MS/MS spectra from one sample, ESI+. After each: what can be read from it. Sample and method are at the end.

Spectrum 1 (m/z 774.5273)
104.1068:131 114.0259:70 116.9715:67 184.0726:999 382.8646:236 474.6975:68 496.3355:237 522.3541:136[C26H53NO7P+] 589.5186:859[C38H69O4+] 589.6070:71 640.4245:74
Call: Lipid: PS 35:2 (C41H76NO10P, [M+H]+).

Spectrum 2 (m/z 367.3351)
70.0845:64 74.9275:91 81.0696:85[C6H9+] 97.1011:72[C7H13+] 133.1009:153[C10H13+] 145.1010:138[C11H13+] 147.1169:83[C11H15+] 159.1167:88[C12H15+] 367.3352:999[C27H43+ precursor]
Call: The ion is C27H43+. Class: Steroids and steroid derivatives.
Ranked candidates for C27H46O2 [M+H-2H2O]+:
7alpha-Hydroxycholesterol, CC(C)CCCC(C)C1CCC2C3C(O)C=C4CC(O)CCC4(C)C3CCC12C 0.23
20S-Hydroxycholesterol, CC(C)CCCC(C)(O)C1CCC2C3CC=C4CC(O)CCC4(C)C3CCC21C 0.10
CC(C)CCCC(C)C1CCC2(O)C3CC=C4CC(O)CCC4(C)C3CCC12C 0.09
something else 0.58

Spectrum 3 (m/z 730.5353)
184.0727:999[C5H15NO4P+] 240.9242:68 730.5269:68[C40H77NO8P+ precursor]
Call: phosphatidylcholine; PC 32:2; C40H76NO8P; [M+H]+.

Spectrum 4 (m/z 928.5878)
163.9012:66 192.0380:72 204.2334:67 255.2819:85 319.0860:96 365.4432:74 367.7772:82 426.8171:89 427.6532:97 530.0633:81 651.4361:94[C37H64O7P+] 651.5336:999[C43H71O4+]
Call: Lipid: PI 40:6 (C49H83O13P, [M+NH4]+).

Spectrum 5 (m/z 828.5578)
112.9626:40 232.0728:40[C9H15NO4P+] 239.2377:50 240.9236:48 440.8921:41 466.5372:46 551.5021:999[C35H67O4+] 639.2983:46 712.1569:43
Call: [M+NH4]+ of PI 32:0, C41H79O13P (rule-based lipid annotation). Only the total of carbons and double bonds is known.

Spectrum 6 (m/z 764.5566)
184.0727:999[C5H15NO4P+] 339.2864:120 623.5027:305[C41H67O4+] 764.5552:55[C44H79NO7P+ precursor]
Call: Level 3: PC O-36:6 | C44H78NO7P | [M+H]+.

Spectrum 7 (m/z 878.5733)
313.2726:316[C19H37O3+] 601.5176:999[C39H69O4+]
Call: Level 3: PI 36:3 | C45H81O13P | [M+NH4]+.

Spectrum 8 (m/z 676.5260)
184.0727:999[C5H15NO4P+] 264.8427:80 382.2010:88 394.0421:91 422.3716:93 612.1752:91
Call: [M+H]+ of PC O-29:1, C37H74NO7P (rule-based lipid annotation). Sum composition; the individual chains are not resolved.

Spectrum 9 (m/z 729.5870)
146.9812:41 184.0727:999[C5H15NO4P+]
Call: Lipid SM 36:2;O2 (C41H81N2O6P, [M+H]+); chains and positions are not fixed.

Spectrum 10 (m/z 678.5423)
184.0728:999[C5H15NO4P+] 185.0763:145
Call: ether phosphatidylcholine; PC O-29:0; C37H76NO7P; [M+H]+. Sum composition; the individual chains are not resolved.

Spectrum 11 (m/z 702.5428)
184.0729:999[C5H15NO4P+] 225.9169:69 436.4733:70 462.0878:78 531.9645:73
Call: The ion is C39H77NO7P+. Class: Glycerophospholipids.

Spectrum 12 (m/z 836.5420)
341.3026:64[C21H41O3+] 651.5325:999
Call: phosphatidylserine; PS 40:6; C46H78NO10P; [M+H]+. Only the total of carbons and double bonds is known.

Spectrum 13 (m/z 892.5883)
100.0973:108 112.0477:113 150.8417:117 161.0220:122[C9H5O3+] 293.9147:137 295.1664:159[C13H28O5P+] 339.2891:153[C21H39O3+] 380.7475:146 399.4764:137 576.2933:131[C27H47NO10P+] 615.5316:999[C40H71O4+] 685.6713:163 704.7516:122 754.1990:149 784.6939:147 882.4620:141
Call: phosphatidylinositol; PI 37:3; C46H83O13P; [M+NH4]+.

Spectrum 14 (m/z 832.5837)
184.0728:999[C5H15NO4P+] 832.5845:53[C48H83NO8P+ precursor]
Call: Ion C48H83NO8P+, likely [M+H]+ of C48H82NO8P; structure open. Class: Glycerophospholipids.

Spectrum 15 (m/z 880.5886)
265.2515:58[C18H33O+] 603.5331:999[C39H71O4+]
Call: Lipid: PI 36:2 (C45H83O13P, [M+NH4]+).

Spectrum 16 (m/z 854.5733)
577.5172:999[C37H69O4+]
Call: phosphatidylinositol; PI 34:1; C43H81O13P; [M+NH4]+. Only the total of carbons and double bonds is known.

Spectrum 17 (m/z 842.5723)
100.9612:76 101.0275:75 154.0224:74 192.2440:85 325.7162:72 431.2791:80[C26H39O5+] 501.0881:88 565.5174:999[C36H69O4+] 760.2658:96
Call: Lipid: PI 33:0 (C42H81O13P, [M+NH4]+). Only the total of carbons and double bonds is known.

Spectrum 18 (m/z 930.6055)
87.9485:64 217.7535:62 653.5494:999[C43H73O4+] 712.2474:74 839.4874:69
Call: Level 3: PI 40:5 | C49H85O13P | [M+NH4]+.

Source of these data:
Source: Homo sapiens
MS platform: Thermo Q Exactive Orbitrap
This injection: genotype: THEM6 overexpression; strain: CWR22res; extract: butanol-methanol 1:1; material: prostate cancer cells; condition: CWR22res_T6_OE; chromatography: Reversed phase; Acquity CSH C18 (100 x 2.1mm, 1.7um)
Title: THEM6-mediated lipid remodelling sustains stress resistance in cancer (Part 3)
